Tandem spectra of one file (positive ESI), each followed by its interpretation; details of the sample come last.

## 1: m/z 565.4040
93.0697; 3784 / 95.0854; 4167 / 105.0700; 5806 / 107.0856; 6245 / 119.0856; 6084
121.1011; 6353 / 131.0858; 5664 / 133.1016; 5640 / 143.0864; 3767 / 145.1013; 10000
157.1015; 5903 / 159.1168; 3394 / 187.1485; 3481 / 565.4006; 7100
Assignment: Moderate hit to Alloxanthin, CC(C#CC1=C(C)CC(O)CC1(C)C)=CC=CC(C)=CC=CC=C(C)C=CC=C(C)C#CC1=C(C)CC(O)CC1(C)C; C40H52O2 as [M+H]+. The formula is firmer than the structure. It comes off at 339 s.
Peak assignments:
- 105.0700 = C8H9+
- 107.0856 = C8H11+
- 119.0856 = C9H11+
- 121.1011 = C9H13+
- 131.0858 = C10H11+
- 133.1016 = C10H13+
- 143.0864 = C11H11+
- 145.1013 = C11H13+
- 157.1015 = C12H13+
- 159.1168 = C12H15+
- 187.1485 = C14H19+
- 565.4006 = precursor

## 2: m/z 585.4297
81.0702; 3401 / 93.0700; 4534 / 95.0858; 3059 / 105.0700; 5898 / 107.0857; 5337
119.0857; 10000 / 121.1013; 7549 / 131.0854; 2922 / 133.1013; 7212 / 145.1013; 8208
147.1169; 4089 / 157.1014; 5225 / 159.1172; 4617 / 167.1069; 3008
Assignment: Formula C40H56O3, ion [M+H]+. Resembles Antheraxanthin (CC(C=CC=C(C)C=CC1=C(C)CC(O)CC1(C)C)=CC=CC=C(C)C=CC=C(C)C=CC12OC1(C)CC(O)CC2(C)C) but not peak for peak; possibly an isomer. It comes off at 357 s.
Peak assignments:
- 93.0700 = C7H9+
- 95.0858 = C7H11+
- 105.0700 = C8H9+
- 107.0857 = C8H11+
- 119.0857 = C9H11+
- 121.1013 = C9H13+
- 131.0854 = C10H11+
- 133.1013 = C10H13+
- 145.1013 = C11H13+
- 147.1169 = C11H15+
- 157.1014 = C12H13+
- 159.1172 = C12H15+

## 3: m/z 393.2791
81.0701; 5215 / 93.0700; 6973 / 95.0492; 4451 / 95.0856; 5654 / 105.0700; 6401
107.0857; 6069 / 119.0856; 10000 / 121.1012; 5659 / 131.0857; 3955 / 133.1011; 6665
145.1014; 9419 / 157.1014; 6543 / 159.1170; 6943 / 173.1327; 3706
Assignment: Likely formula C27H36O2 ([M+H]+, ion C27H37O2+). Likely class: Prenol lipids. It comes off at 331 s.
Peak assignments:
- 81.0701 = C6H9+
- 93.0700 = C7H9+
- 95.0492 = C6H7O+
- 95.0856 = C7H11+
- 105.0700 = C8H9+
- 107.0857 = C8H11+
- 119.0856 = C9H11+
- 121.1012 = C9H13+
- 131.0857 = C10H11+
- 133.1011 = C10H13+
- 145.1014 = C11H13+
- 157.1014 = C12H13+
- 159.1170 = C12H15+
- 173.1327 = C13H17+
Chance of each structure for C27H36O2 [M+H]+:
- 3-hydroxy-10'-apo-alpha-carotenal, CC(C=CC=O)=CC=CC=C(C)C=CC=C(C)C=CC1C(C)=CC(O)CC1(C)C, p=37%
- not listed, p=63%

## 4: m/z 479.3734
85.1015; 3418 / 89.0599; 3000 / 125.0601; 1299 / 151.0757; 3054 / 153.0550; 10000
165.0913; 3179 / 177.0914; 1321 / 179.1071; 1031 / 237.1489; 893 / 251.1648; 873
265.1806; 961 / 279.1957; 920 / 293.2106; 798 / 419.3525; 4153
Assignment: Likely formula C29H50O5 ([M+H]+, ion C29H51O5+). It comes off at 359 s.
Peak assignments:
- 85.1015 = C6H13+
- 125.0601 = C7H9O2+
- 151.0757 = C9H11O2+
- 153.0550 = C8H9O3+
- 165.0913 = C10H13O2+
- 177.0914 = C11H13O2+
- 179.1071 = C11H15O2+
- 237.1489 = C14H21O3+
- 251.1648 = C15H23O3+
- 265.1806 = C16H25O3+
- 279.1957 = C17H27O3+
- 293.2106 = C18H29O3+ (C11H22O2 lost)
- 419.3525 = C27H47O3+ (C2H4O2 lost)

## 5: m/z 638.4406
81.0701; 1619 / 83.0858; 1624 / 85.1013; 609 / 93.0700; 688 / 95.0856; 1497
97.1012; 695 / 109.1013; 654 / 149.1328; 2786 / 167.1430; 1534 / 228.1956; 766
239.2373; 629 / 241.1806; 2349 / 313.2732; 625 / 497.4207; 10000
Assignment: Ion formula C32H65NO9P+; adduct and structure open. It comes off at 333 s.
Peak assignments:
- 81.0701 = C6H9+
- 83.0858 = C6H11+
- 85.1013 = C6H13+
- 93.0700 = C7H9+
- 95.0856 = C7H11+
- 97.1012 = C7H13+
- 109.1013 = C8H13+
- 149.1328 = C11H17+
- 167.1430 = C11H19O+
- 228.1956 = C13H26NO2+
- 239.2373 = C16H31O+
- 241.1806 = C14H25O3+
- 313.2732 = C19H37O3+
- 497.4207 = C30H57O5+ (C2H8NO4P lost)

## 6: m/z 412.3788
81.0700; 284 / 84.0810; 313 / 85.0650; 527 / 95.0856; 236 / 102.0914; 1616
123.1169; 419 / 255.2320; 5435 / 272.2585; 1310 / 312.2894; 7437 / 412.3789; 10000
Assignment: Likely formula C25H49NO3 ([M+H]+, ion C25H50NO3+). Likely class: Fatty Acyls. It comes off at 319 s.
Peak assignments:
- 84.0810 = C5H10N+
- 85.0650 = C5H9O+
- 102.0914 = C5H12NO+
- 123.1169 = C9H15+
- 255.2320 = C16H31O2+ (C9H19NO lost)
- 272.2585 = C16H34NO2+ (C9H16O lost)
- 312.2894 = C19H38NO2+ (C6H12O lost)
- 412.3789 = precursor
Chance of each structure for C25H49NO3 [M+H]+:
- CCCCCCCCCCCCCC(=O)OCCN1C(C)(C)CC(O)CC1(C)C (in silico), p=18%
- not listed, p=82%

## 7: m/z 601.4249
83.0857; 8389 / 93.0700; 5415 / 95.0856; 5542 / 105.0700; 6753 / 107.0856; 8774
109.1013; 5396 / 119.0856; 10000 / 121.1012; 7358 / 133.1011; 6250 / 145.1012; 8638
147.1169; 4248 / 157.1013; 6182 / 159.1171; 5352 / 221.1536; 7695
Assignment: Ion formula C40H57O4+; adduct and structure open. Likely class: Prenol lipids. It comes off at 342 s.
Peak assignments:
- 83.0857 = C6H11+
- 93.0700 = C7H9+
- 95.0856 = C7H11+
- 105.0700 = C8H9+
- 107.0856 = C8H11+
- 109.1013 = C8H13+
- 119.0856 = C9H11+
- 121.1012 = C9H13+
- 133.1011 = C10H13+
- 145.1012 = C11H13+
- 147.1169 = C11H15+
- 157.1013 = C12H13+
- 159.1171 = C12H15+
- 221.1536 = C14H21O2+

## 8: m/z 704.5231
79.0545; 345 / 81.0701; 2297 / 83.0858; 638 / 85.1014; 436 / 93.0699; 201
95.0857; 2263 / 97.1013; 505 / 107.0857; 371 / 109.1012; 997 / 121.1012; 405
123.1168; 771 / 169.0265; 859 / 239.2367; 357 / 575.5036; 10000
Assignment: Ion formula C38H75NO8P+; adduct and structure open. It comes off at 353 s.
Peak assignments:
- 81.0701 = C6H9+
- 83.0858 = C6H11+
- 85.1014 = C6H13+
- 95.0857 = C7H11+
- 97.1013 = C7H13+
- 109.1012 = C8H13+
- 121.1012 = C9H13+
- 123.1168 = C9H15+
- 169.0265 = C4H10O5P+
- 575.5036 = C37H67O4+ (CH8NO4P lost)

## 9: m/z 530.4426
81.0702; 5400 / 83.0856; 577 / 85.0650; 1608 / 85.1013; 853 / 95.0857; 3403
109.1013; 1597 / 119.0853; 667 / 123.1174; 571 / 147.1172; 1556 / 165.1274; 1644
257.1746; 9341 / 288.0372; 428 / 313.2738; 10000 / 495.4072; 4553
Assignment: Ion formula C30H60NO6+; adduct and structure open. It comes off at 363 s.
Peak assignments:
- 81.0702 = C6H9+
- 83.0856 = C6H11+
- 85.0650 = C5H9O+
- 85.1013 = C6H13+
- 95.0857 = C7H11+
- 109.1013 = C8H13+
- 119.0853 = C9H11+
- 123.1174 = C9H15+
- 147.1172 = C11H15+
- 165.1274 = C11H17O+
- 257.1746 = C14H25O4+
- 313.2738 = C19H37O3+
- 495.4072 = C30H55O5+ (H2O + NH3 lost)

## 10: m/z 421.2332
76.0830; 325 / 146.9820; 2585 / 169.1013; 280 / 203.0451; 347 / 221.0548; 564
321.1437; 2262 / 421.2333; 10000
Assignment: Likely formula C18H39O7P ([M+Na]+, ion C18H39NaO7P+). Likely class: Organic phosphoric acids and derivatives. It comes off at 316 s.
Peak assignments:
- 146.9820 = C2H5NaO4P+
- 169.1013 = C13H13+
- 203.0451 = C6H13NaO4P+
- 221.0548 = C6H15NaO5P+
- 321.1437 = C12H27NaO6P+ (C6H12O lost)
- 421.2333 = precursor
Chance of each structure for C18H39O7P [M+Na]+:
- Tri(butoxyethyl)phosphate, CCCCOCCOP(=O)(OCCOCCCC)OCCOCCCC, p=17%
- not listed, p=83%

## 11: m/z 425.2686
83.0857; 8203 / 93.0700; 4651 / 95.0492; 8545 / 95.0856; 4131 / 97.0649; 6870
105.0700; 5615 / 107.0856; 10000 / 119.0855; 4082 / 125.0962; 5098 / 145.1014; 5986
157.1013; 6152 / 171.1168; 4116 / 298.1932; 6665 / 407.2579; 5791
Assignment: Ion formula C27H37O4+; adduct and structure open. It comes off at 312 s.
Peak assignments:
- 83.0857 = C6H11+
- 93.0700 = C7H9+
- 95.0492 = C6H7O+
- 95.0856 = C7H11+
- 97.0649 = C6H9O+
- 105.0700 = C8H9+
- 107.0856 = C8H11+
- 119.0855 = C9H11+
- 125.0962 = C8H13O+
- 145.1014 = C11H13+
- 157.1013 = C12H13+
- 171.1168 = C13H15+
- 298.1932 = C20H26O2+•
- 407.2579 = C27H35O3+ (H2O lost)

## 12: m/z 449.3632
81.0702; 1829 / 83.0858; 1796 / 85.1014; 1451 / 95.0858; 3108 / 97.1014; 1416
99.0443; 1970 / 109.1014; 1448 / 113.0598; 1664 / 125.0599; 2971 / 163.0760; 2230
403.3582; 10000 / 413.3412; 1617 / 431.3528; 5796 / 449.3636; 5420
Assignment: Ion formula C28H49O4+; adduct and structure open. It comes off at 359 s.
Peak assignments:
- 81.0702 = C6H9+
- 83.0858 = C6H11+
- 85.1014 = C6H13+
- 95.0858 = C7H11+
- 97.1014 = C7H13+
- 99.0443 = C5H7O2+
- 109.1014 = C8H13+
- 113.0598 = C6H9O2+
- 125.0599 = C7H9O2+
- 163.0760 = C10H11O2+
- 403.3582 = C27H47O2+ (CH2O2 lost)
- 413.3412 = C28H45O2+ (2 H2O lost)
- 431.3528 = C28H47O3+ (H2O lost)
- 449.3636 = precursor

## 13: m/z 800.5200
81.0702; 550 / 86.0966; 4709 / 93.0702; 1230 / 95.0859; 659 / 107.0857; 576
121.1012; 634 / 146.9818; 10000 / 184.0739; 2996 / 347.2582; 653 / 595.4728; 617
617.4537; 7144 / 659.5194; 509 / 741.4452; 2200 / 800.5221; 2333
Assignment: Likely formula C44H76NO8P ([M+Na]+, ion C44H76NNaO8P+). It comes off at 316 s.
Peak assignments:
- 81.0702 = C6H9+
- 86.0966 = C5H12N+
- 93.0702 = C7H9+
- 95.0859 = C7H11+
- 107.0857 = C8H11+
- 121.1012 = C9H13+
- 146.9818 = C2H5NaO4P+
- 347.2582 = C22H35O3+
- 659.5194 = C41H72O4P+ (C3H4NNaO4 lost)
- 741.4452 = C41H67NaO8P+ (C3H9N lost)
- 800.5221 = precursor

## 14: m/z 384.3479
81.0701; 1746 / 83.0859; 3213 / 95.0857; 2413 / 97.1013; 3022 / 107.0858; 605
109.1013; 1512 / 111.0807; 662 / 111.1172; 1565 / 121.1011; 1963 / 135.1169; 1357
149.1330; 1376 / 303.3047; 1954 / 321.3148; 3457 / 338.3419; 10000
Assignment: Likely formula C23H45NO3 ([M+H]+, ion C23H46NO3+). It comes off at 348 s.
Peak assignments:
- 81.0701 = C6H9+
- 83.0859 = C6H11+
- 95.0857 = C7H11+
- 97.1013 = C7H13+
- 107.0858 = C8H11+
- 109.1013 = C8H13+
- 111.0807 = C7H11O+
- 111.1172 = C8H15+
- 121.1011 = C9H13+
- 135.1169 = C10H15+
- 149.1330 = C11H17+
- 303.3047 = C22H39+ (CH7NO3 lost)
- 321.3148 = C22H41O+ (CH5NO2 lost)
- 338.3419 = C22H44NO+ (CH2O2 lost)
Chance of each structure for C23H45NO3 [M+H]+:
- 23-amino-23-oxotricosanoic acid, NC(=O)CCCCCCCCCCCCCCCCCCCCCC(=O)O, p=14%
- not listed, p=86%

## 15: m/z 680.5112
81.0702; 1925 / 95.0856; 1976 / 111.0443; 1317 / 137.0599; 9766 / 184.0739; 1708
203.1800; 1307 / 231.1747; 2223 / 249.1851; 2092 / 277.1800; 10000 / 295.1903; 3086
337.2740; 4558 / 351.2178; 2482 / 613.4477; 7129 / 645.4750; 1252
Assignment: Likely formula C39H66O8 ([M+NH4]+, ion C39H70NO8+). It comes off at 362 s.
Peak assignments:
- 81.0702 = C6H9+
- 95.0856 = C7H11+
- 111.0443 = C6H7O2+
- 137.0599 = C8H9O2+
- 184.0739 = C9H12O4+•
- 203.1800 = C15H23+
- 231.1747 = C16H23O+
- 249.1851 = C16H25O2+
- 277.1800 = C17H25O3+
- 295.1903 = C17H27O4+
- 337.2740 = C21H37O3+
- 351.2178 = C20H31O5+
- 613.4477 = C38H61O6+ (CH9NO2 lost)
- 645.4750 = C39H65O7+ (H2O + NH3 lost)

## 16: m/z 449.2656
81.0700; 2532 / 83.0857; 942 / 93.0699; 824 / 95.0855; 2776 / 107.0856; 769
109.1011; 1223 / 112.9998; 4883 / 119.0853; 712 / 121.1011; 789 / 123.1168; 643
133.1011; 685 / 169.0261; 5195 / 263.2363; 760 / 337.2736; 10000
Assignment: Likely formula C22H41O7P ([M+H]+, ion C22H42O7P+). It comes off at 310 s.
Peak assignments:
- 81.0700 = C6H9+
- 83.0857 = C6H11+
- 93.0699 = C7H9+
- 95.0855 = C7H11+
- 107.0856 = C8H11+
- 109.1011 = C8H13+
- 112.9998 = CH6O4P+
- 119.0853 = C9H11+
- 121.1011 = C9H13+
- 123.1168 = C9H15+
- 133.1011 = C10H13+
- 169.0261 = C4H10O5P+
- 263.2363 = C18H31O+ (C4H11O6P lost)
- 337.2736 = C21H37O3+ (CH5O4P lost)
Chance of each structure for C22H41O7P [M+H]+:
- CCCCCC=CCC=CCCCCCCCC(=O)OCC(O)COP(=O)(O)OC, p=44%
- CCCCCC=CCC=CCCCCCCCC(=O)OC(CO)COP(=O)(O)OC (in silico), p=5%
- not listed, p=51%

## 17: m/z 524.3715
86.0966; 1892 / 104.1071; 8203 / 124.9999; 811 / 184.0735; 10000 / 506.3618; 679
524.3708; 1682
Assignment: Fragments are those of a lysophosphatidylcholine. Mass fits LPC 18:0, C26H54NO7P, as [M+H]+. Branching and the place of the chain on the backbone are not determined. It comes off at 325 s.
Peak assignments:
- 86.0966 = C5H12N+
- 104.1071 = C5H14NO+
- 124.9999 = C2H6O4P+
- 184.0735 = C5H15NO4P+
- 506.3618 = C26H53NO6P+ (H2O lost)
- 524.3708 = precursor

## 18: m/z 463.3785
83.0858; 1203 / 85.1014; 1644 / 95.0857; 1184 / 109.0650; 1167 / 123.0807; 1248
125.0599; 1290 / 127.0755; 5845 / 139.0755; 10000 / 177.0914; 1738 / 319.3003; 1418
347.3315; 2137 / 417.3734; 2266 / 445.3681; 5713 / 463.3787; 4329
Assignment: Ion formula C29H51O4+; adduct and structure open. It comes off at 362 s.
Peak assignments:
- 83.0858 = C6H11+
- 85.1014 = C6H13+
- 95.0857 = C7H11+
- 109.0650 = C7H9O+
- 123.0807 = C8H11O+
- 125.0599 = C7H9O2+
- 127.0755 = C7H11O2+
- 139.0755 = C8H11O2+
- 177.0914 = C11H13O2+
- 319.3003 = C22H39O+ (C7H12O3 lost)
- 347.3315 = C24H43O+ (C5H8O3 lost)
- 417.3734 = C28H49O2+ (CH2O2 lost)
- 445.3681 = C29H49O3+ (H2O lost)
- 463.3787 = precursor

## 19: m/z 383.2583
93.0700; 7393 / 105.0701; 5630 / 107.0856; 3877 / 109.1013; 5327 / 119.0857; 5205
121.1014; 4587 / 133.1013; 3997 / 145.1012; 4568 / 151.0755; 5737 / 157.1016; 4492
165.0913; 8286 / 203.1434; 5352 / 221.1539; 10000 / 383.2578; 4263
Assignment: Ion formula C25H35O3+; adduct and structure open. It comes off at 322 s.
Peak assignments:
- 93.0700 = C7H9+
- 105.0701 = C8H9+
- 107.0856 = C8H11+
- 109.1013 = C8H13+
- 119.0857 = C9H11+
- 121.1014 = C9H13+
- 133.1013 = C10H13+
- 145.1012 = C11H13+
- 151.0755 = C9H11O2+
- 157.1016 = C12H13+
- 165.0913 = C10H13O2+
- 203.1434 = C14H19O+ (C11H16O2 lost)
- 221.1539 = C14H21O2+ (C11H14O lost)
- 383.2578 = precursor

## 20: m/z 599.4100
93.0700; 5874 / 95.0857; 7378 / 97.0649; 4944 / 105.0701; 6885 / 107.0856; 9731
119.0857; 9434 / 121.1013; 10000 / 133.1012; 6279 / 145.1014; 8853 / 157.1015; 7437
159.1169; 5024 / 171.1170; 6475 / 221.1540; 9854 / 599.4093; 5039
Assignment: Ion formula C40H55O4+; adduct and structure open. Likely class: Prenol lipids. It comes off at 331 s.
Peak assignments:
- 93.0700 = C7H9+
- 95.0857 = C7H11+
- 97.0649 = C6H9O+
- 105.0701 = C8H9+
- 107.0856 = C8H11+
- 119.0857 = C9H11+
- 121.1013 = C9H13+
- 133.1012 = C10H13+
- 145.1014 = C11H13+
- 157.1015 = C12H13+
- 159.1169 = C12H15+
- 171.1170 = C13H15+
- 221.1540 = C14H21O2+
- 599.4093 = precursor

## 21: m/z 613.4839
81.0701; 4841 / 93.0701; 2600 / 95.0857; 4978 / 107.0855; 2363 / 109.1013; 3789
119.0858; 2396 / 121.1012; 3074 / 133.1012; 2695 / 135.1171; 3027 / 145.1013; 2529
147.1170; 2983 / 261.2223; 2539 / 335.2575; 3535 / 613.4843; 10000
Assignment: Likely formula C39H64O5 ([M+H]+, ion C39H65O5+). Likely class: Glycerolipids. It comes off at 367 s.
Peak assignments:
- 81.0701 = C6H9+
- 93.0701 = C7H9+
- 95.0857 = C7H11+
- 107.0855 = C8H11+
- 109.1013 = C8H13+
- 119.0858 = C9H11+
- 121.1012 = C9H13+
- 133.1012 = C10H13+
- 135.1171 = C10H15+
- 145.1013 = C11H13+
- 147.1170 = C11H15+
- 261.2223 = C18H29O+
- 335.2575 = C21H35O3+
- 613.4843 = precursor

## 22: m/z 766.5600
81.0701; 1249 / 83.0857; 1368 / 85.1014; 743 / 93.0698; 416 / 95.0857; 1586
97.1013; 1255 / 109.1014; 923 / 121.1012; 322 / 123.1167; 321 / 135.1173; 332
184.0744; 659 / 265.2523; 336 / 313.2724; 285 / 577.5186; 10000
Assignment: Level 3: PG 34:1 | C40H77O10P | [M+NH4]+. Only the total of carbons and double bonds is known. It comes off at 319 s.
Peak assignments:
- 81.0701 = C6H9+
- 83.0857 = C6H11+
- 85.1014 = C6H13+
- 93.0698 = C7H9+
- 95.0857 = C7H11+
- 97.1013 = C7H13+
- 109.1014 = C8H13+
- 577.5186 = C37H69O4+ (C3H12NO6P lost)

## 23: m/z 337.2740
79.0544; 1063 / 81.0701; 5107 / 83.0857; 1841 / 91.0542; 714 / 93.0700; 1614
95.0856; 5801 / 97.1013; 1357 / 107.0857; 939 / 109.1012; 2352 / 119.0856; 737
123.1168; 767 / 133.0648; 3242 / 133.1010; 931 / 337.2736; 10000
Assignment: Ion formula C21H37O3+; adduct and structure open. Possibly formed in the source. It comes off at 310 s.
Peak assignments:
- 79.0544 = C6H7+
- 81.0701 = C6H9+
- 83.0857 = C6H11+
- 91.0542 = C7H7+
- 93.0700 = C7H9+
- 95.0856 = C7H11+
- 97.1013 = C7H13+
- 107.0857 = C8H11+
- 109.1012 = C8H13+
- 119.0856 = C9H11+
- 123.1168 = C9H15+
- 133.0648 = C9H9O+
- 133.1010 = C10H13+
- 337.2736 = precursor

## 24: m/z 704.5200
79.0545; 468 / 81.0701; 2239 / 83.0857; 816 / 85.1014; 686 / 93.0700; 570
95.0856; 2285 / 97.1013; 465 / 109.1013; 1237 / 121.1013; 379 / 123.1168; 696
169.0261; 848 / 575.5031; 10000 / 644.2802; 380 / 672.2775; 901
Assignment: Ion formula C38H75NO8P+; adduct and structure open. Likely class: Glycerophospholipids. It comes off at 312 s.
Peak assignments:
- 79.0545 = C6H7+
- 81.0701 = C6H9+
- 83.0857 = C6H11+
- 85.1014 = C6H13+
- 93.0700 = C7H9+
- 95.0856 = C7H11+
- 97.1013 = C7H13+
- 109.1013 = C8H13+
- 123.1168 = C9H15+
- 169.0261 = C4H10O5P+
- 575.5031 = C37H67O4+ (CH8NO4P lost)

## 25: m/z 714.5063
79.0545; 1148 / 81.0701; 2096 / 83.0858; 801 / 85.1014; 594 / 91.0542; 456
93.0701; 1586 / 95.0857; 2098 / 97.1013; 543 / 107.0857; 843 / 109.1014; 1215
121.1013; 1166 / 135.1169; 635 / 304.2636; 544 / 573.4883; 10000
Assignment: [M+H]+ of PE 34:3, C39H72NO8P (rule-based lipid annotation). It comes off at 326 s.
Peak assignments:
- 79.0545 = C6H7+
- 81.0701 = C6H9+
- 83.0858 = C6H11+
- 85.1014 = C6H13+
- 91.0542 = C7H7+
- 93.0701 = C7H9+
- 95.0857 = C7H11+
- 97.1013 = C7H13+
- 107.0857 = C8H11+
- 109.1014 = C8H13+
- 121.1013 = C9H13+
- 135.1169 = C10H15+
- 304.2636 = C20H34NO+
- 573.4883 = C37H65O4+ (C2H8NO4P lost)

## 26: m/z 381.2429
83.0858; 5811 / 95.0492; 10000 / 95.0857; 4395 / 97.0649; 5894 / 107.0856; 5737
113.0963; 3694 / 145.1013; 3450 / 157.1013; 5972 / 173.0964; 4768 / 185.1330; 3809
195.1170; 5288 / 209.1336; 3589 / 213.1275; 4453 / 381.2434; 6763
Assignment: Ion formula C25H33O3+; adduct and structure open. It comes off at 311 s.
Peak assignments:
- 83.0858 = C6H11+
- 95.0492 = C6H7O+
- 95.0857 = C7H11+
- 97.0649 = C6H9O+
- 107.0856 = C8H11+
- 113.0963 = C7H13O+
- 145.1013 = C11H13+
- 157.1013 = C12H13+
- 173.0964 = C12H13O+
- 185.1330 = C14H17+ (C11H16O3 lost)
- 195.1170 = C15H15+ (C10H18O3 lost)
- 209.1336 = C16H17+ (C9H16O3 lost)
- 213.1275 = C15H17O+ (C10H16O2 lost)
- 381.2434 = precursor

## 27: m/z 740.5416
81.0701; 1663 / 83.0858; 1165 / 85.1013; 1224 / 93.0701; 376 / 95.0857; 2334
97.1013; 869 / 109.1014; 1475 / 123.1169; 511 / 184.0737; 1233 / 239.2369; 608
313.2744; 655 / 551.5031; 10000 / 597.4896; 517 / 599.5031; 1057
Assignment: Lipid: PG 32:0 (C38H75O10P, [M+NH4]+). It comes off at 321 s.
Peak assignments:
- 81.0701 = C6H9+
- 83.0858 = C6H11+
- 85.1013 = C6H13+
- 95.0857 = C7H11+
- 97.1013 = C7H13+
- 109.1014 = C8H13+
- 123.1169 = C9H15+
- 239.2369 = C16H31O+
- 313.2744 = C19H37O3+
- 551.5031 = C35H67O4+ (C3H12NO6P lost)

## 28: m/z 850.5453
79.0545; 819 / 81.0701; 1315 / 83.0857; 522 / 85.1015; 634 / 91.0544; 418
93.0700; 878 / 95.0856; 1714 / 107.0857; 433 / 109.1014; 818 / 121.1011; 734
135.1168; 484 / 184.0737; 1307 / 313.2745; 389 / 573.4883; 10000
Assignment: Level 3: PI 34:3 | C43H77O13P | [M+NH4]+. It comes off at 310 s.
Peak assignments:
- 79.0545 = C6H7+
- 81.0701 = C6H9+
- 83.0857 = C6H11+
- 85.1015 = C6H13+
- 91.0544 = C7H7+
- 93.0700 = C7H9+
- 95.0856 = C7H11+
- 107.0857 = C8H11+
- 109.1014 = C8H13+
- 121.1011 = C9H13+
- 135.1168 = C10H15+
- 573.4883 = C37H65O4+

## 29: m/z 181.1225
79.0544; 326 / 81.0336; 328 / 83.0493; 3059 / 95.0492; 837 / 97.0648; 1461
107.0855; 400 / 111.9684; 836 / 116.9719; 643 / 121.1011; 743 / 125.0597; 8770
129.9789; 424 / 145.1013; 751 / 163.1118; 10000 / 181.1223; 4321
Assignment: Ion formula C11H17O2+; adduct and structure open. It comes off at 311 s.
Peak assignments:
- 83.0493 = C5H7O+ (C6H10O lost)
- 95.0492 = C6H7O+ (C5H10O lost)
- 97.0648 = C6H9O+ (C5H8O lost)
- 121.1011 = C9H13+ (C2H4O2 lost)
- 125.0597 = C7H9O2+ (C4H8 lost)
- 145.1013 = C11H13+ (2 H2O lost)
- 163.1118 = C11H15O+ (H2O lost)
- 181.1223 = precursor

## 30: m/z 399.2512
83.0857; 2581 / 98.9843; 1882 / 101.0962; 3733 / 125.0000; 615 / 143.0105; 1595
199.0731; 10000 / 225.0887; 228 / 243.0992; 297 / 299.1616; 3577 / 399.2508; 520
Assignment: [M+H]+, C18H39O7P, CCCCOCCOP(=O)(OCCOCCCC)OCCOCCCC, Tri(butoxyethyl)phosphate [level 2]. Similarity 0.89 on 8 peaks. It comes off at 315 s.
Peak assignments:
- 83.0857 = C6H11+
- 98.9843 = H4O4P+
- 101.0962 = C6H13O+ (piece *CCOCCCC)
- 125.0000 = C2H6O4P+
- 143.0105 = C2H8O5P+
- 199.0731 = C6H16O5P+
- 225.0887 = C8H18O5P+ (C10H22O2 lost)
- 243.0992 = C8H20O6P+ (C10H20O lost)
- 299.1616 = C12H28O6P+ (piece *OP(=O)(OCCOCCCC)OCCOCCCC)
- 399.2508 = precursor

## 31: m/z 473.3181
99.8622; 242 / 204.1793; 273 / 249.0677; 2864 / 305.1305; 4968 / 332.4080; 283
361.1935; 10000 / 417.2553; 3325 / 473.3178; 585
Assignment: Likely formula C29H45O3P ([M+H]+, ion C29H46O3P+). It comes off at 358 s.
Peak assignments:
- 249.0677 = C13H14O3P+
- 305.1305 = C17H22O3P+ (C12H24 lost)
- 361.1935 = C21H30O3P+ (C8H16 lost)
- 417.2553 = C25H38O3P+ (C4H8 lost)
- 473.3178 = precursor
Chance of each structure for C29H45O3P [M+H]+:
- CC(C)(C)c1ccc(OP(C)(=O)Oc2ccc(C(C)(C)C)cc2C(C)(C)C)c(C(C)(C)C)c1, p=25%
- bis(2,4-ditert-butylphenyl) methyl phosphite, COP(Oc1ccc(C(C)(C)C)cc1C(C)(C)C)Oc1ccc(C(C)(C)C)cc1C(C)(C)C, p=14%
- Cc1cc(C(C)(C)C)c(OP(O)Oc2ccc(C(C)(C)C)cc2C(C)(C)C)c(C(C)(C)C)c1, p=11%
- not listed, p=50%

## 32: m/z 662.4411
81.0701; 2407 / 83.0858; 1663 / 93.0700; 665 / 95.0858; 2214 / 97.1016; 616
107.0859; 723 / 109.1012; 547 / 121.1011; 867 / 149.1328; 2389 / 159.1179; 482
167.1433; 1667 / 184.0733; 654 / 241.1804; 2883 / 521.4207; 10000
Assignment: Ion formula C34H65NO9P+; adduct and structure open. It comes off at 325 s.
Peak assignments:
- 81.0701 = C6H9+
- 83.0858 = C6H11+
- 93.0700 = C7H9+
- 95.0858 = C7H11+
- 97.1016 = C7H13+
- 107.0859 = C8H11+
- 109.1012 = C8H13+
- 121.1011 = C9H13+
- 149.1328 = C11H17+
- 159.1179 = C12H15+
- 167.1433 = C11H19O+
- 184.0733 = C5H15NO4P+
- 241.1804 = C14H25O3+
- 521.4207 = C32H57O5+ (C2H8NO4P lost)

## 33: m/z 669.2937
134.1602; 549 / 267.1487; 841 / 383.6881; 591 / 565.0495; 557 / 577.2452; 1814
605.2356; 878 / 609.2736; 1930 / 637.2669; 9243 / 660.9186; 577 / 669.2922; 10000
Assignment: Likely formula C37H40N4O8 ([M+H]+, ion C37H41N4O8+). Likely class: Tetrapyrroles and derivatives. It comes off at 346 s.
Peak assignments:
- 267.1487 = C17H19N2O+
- 577.2452 = C34H33N4O5+ (C3H8O3 lost)
- 609.2736 = C35H37N4O6+ (C2H4O2 lost)
- 637.2669 = C36H37N4O7+ (CH4O lost)
- 669.2922 = precursor
Chance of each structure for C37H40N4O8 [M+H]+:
- CCC1=C(C)C2=Cc3[nH]c(c(C)c3C(C)=O)C=C3N=C(C(=C(O)C(=O)OC)C4=NC(=CC1=N2)C(C)=C4C(=O)OC)C(CCC(=O)OC)C3C, p=30%
- not listed, p=70%

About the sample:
Sample origin: Cucumis melo (melon)
Acquired on: Q Exactive
Study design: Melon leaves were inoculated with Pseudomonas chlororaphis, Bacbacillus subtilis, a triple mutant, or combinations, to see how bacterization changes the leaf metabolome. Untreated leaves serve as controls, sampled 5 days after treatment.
This injection: material: leaves; treatment: co-inoculation Pseudomonas chlororaphis 1606 + Bacillus subtilis triple mutant; time: 5 days
Dataset: bacterized leaves
